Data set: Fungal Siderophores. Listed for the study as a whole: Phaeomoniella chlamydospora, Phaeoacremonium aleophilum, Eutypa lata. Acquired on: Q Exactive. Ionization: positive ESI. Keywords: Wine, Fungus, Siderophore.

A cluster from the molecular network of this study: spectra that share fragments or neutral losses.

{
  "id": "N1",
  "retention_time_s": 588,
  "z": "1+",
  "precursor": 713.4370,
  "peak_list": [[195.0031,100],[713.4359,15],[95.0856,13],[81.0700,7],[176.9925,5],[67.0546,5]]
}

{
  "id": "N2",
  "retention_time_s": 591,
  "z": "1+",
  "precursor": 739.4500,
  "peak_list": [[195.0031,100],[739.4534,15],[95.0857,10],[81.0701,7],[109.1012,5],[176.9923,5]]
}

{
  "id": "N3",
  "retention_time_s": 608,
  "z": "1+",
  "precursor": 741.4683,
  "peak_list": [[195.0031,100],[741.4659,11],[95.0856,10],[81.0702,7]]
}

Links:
N3 vs N2: delta m/z 2.0183, +H2
N2 vs N1: delta m/z 26.0130, +C2H2

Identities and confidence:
N3: C38H71NaO10P+; most likely C38H71O10P as [M+Na]+. No structure assigned. Likely class: Glycerophospholipids.
N2: C38H69NaO10P+; most likely C38H69O10P as [M+Na]+. No structure assigned. Likely class: Glycerophospholipids. Confidence 0.96.
N1: Tentative composition C36H67NaO10P+.
